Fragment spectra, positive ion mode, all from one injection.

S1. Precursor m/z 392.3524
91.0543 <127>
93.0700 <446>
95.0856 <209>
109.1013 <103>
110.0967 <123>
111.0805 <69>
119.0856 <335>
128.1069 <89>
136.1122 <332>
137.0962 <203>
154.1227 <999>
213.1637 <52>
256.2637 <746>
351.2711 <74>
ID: Fragment formulas: 256.2637 C16H34NO+, 154.1227 C9H16NO+. Composition C25H46NO2+; not identified further. (p = 0.98). RT 704 s.

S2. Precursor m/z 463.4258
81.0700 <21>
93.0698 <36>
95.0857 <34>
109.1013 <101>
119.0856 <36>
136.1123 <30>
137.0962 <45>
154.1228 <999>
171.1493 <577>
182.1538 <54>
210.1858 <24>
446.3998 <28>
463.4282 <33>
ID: Composition C29H55N2O2+; not identified further. (p = 0.99). RT 709 s.

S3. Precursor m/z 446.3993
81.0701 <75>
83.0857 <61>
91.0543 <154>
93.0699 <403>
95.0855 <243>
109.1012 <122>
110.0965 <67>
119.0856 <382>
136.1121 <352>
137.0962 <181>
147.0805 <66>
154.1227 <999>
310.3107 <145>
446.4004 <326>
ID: Composition C29H52NO2+; not identified further. (p = 0.95). RT 713 s.

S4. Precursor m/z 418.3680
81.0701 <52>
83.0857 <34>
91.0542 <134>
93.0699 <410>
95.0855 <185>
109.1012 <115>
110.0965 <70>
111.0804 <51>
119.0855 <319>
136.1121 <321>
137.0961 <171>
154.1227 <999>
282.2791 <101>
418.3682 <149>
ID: Assigned ions: 154.1227 C9H16NO+, 93.0699 C7H9+. Ion formula probably C27H48NO2+. (p = 0.60). RT 706 s.

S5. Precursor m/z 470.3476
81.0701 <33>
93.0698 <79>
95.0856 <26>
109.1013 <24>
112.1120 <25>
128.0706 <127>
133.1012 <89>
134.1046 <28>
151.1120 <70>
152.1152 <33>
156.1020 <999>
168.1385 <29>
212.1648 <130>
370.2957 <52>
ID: Composition C26H48NO6+; not identified further. (p = 0.94). RT 691 s.

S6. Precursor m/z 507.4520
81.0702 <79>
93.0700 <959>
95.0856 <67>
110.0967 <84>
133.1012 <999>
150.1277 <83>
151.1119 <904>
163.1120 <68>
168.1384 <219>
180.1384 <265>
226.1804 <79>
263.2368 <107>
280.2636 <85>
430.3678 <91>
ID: Composition C31H59N2O3+; not identified further. This ion alone may not settle the call. (p = 0.91). RT 689 s.

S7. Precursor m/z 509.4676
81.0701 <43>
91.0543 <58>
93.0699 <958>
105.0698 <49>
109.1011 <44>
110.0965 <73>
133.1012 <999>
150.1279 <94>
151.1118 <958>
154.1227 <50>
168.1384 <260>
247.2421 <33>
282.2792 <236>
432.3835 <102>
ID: Composition C31H61N2O3+; not identified further. This ion alone may not settle the call. (p = 0.93). RT 715 s.

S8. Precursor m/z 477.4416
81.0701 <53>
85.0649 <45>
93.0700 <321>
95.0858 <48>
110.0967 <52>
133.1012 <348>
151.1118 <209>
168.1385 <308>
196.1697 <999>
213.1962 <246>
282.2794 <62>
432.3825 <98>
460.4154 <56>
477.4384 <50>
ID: Fragment formulas: 213.1962 C12H25N2O+, 196.1697 C12H22NO+, 168.1385 C10H18NO+, 151.1118 C10H15O+, 133.1012 C10H13+, 93.0700 C7H9+. Composition C30H57N2O2+; not identified further. (p = 0.96). RT 713 s.

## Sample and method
Source given for the study: environmental samples
Mass spectrometer: Q Exactive
Study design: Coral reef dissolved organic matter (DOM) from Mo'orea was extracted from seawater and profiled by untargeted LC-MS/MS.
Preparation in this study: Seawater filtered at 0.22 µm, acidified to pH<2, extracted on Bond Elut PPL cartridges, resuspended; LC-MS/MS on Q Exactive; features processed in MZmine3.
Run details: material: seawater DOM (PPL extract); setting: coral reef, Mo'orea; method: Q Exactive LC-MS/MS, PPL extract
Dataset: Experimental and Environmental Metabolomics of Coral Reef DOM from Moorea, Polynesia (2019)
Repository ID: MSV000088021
